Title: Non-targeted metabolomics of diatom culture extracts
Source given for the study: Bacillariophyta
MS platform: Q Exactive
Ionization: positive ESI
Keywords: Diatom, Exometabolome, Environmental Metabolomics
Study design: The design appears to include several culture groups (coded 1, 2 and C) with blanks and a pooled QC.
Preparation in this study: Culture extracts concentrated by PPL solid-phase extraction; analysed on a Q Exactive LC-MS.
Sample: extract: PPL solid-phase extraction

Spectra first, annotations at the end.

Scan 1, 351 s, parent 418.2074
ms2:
  - [83.0497, 895, "C5H7O+"]
  - [85.0290, 274, "C4H5O2+"]
  - [93.0703, 246, "C7H9+"]
  - [95.0496, 636, "C6H7O+"]
  - [95.0860, 238, "C7H11+"]
  - [97.0289, 235, "C5H5O2+"]
  - [97.0652, 315, "C6H9O+"]
  - [99.0445, 409, "C5H7O2+"]
  - [107.0859, 202, "C8H11+"]
  - [109.0651, 675, "C7H9O+"]
  - [111.0444, 209, "C6H7O2+"]
  - [111.0808, 747, "C7H11O+"]
  - [113.0600, 475, "C6H9O2+"]
  - [123.0443, 179, "C7H7O2+"]
  - [123.0806, 435]
  - [125.0599, 759, "C7H9O2+"]
  - [127.0755, 274, "C7H11O2+"]
  - [135.0805, 214]
  - [137.0598, 612, "C8H9O2+"]
  - [137.0960, 171, "C9H13O+"]
  - [139.0753, 999, "C8H11O2+"]
  - [141.0546, 181, "C7H9O3+"]
  - [149.0961, 204]
  - [151.0754, 399, "C9H11O2+"]
  - [153.0546, 310, "C8H9O3+"]
  - [153.0910, 298, "C9H13O2+"]
  - [155.0704, 179, "C8H11O3+"]
  - [161.0960, 176, "C11H13O+"]
  - [165.0911, 209, "C10H13O2+"]
  - [167.0703, 164, "C9H11O3+"]
  - [169.0860, 193, "C9H13O3+"]
  - [177.0909, 223, "C11H13O2+"]
  - [197.0807, 216, "C10H13O4+"]
  - [211.0962, 223, "C11H15O4+"]
  - [295.0809, 251]
  - [357.2249, 168]
Scan 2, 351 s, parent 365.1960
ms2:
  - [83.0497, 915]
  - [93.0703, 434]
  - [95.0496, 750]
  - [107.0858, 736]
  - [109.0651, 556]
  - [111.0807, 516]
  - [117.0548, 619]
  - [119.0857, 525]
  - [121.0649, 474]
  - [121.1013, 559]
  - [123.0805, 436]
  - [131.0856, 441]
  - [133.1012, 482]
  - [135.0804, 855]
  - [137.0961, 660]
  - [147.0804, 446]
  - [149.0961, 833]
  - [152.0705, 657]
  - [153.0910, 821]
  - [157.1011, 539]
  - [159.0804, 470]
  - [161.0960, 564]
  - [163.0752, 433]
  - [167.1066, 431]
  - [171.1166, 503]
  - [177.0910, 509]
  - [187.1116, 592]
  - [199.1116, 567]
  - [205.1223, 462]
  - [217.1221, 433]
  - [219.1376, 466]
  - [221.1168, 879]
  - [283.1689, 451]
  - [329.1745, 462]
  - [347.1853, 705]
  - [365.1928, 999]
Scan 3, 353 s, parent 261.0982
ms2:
  - [138.0913, 11]
  - [172.0870, 23]
  - [174.1025, 944, "C10H12N3+ (C2HNO3 lost)"]
  - [200.0818, 999, "C11H10N3O+ (CH3NO2 lost)"]
  - [217.1083, 365, "C11H13N4O+ (CO2 lost)"]
  - [218.0924, 20]
  - [261.0971, 18, "C12H13N4O3+ (precursor)"]
Scan 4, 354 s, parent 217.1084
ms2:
  - [157.0760, 11]
  - [171.1169, 12]
  - [172.0870, 81, "C10H10N3+ (CH3NO lost)"]
  - [174.1026, 654, "C10H12N3+ (HNCO lost)"]
  - [189.1038, 18]
  - [189.1272, 10]
  - [190.0975, 15]
  - [200.0819, 999, "C11H10N3O+ (NH3 lost)"]
  - [217.1083, 260, "C11H13N4O+ (precursor)"]
Scan 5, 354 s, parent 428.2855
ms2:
  - [87.0446, 16]
  - [89.0602, 105, "C4H9O2+"]
  - [101.0601, 26]
  - [103.0757, 146, "C5H11O2+"]
  - [117.0549, 999, "C5H9O3+"]
  - [117.0910, 15]
  - [131.0704, 322, "C6H11O3+"]
  - [133.0860, 37]
  - [147.1015, 77, "C7H15O3+"]
  - [161.0809, 21]
  - [161.1172, 26]
  - [175.0966, 47, "C8H15O4+"]
  - [191.1277, 17]
  - [205.1432, 19]
  - [219.1228, 17]
  - [233.1381, 11]
  - [277.1646, 11]
  - [411.2588, 28]

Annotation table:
1 (418.2074): Likely formula C19H28O9 ([M+NH4]+, ion C19H32NO9+).
2 (365.1960): No confident match or formula.
3 (261.0982): Likely formula C12H12N4O3 ([M+H]+, ion C12H13N4O3+).
4 (217.1084): The ion is C11H13N4O+.
5 (428.2855): Likely formula C19H38O9 ([M+NH4]+, ion C19H42NO9+). Class: Carboxylic acids and derivatives.
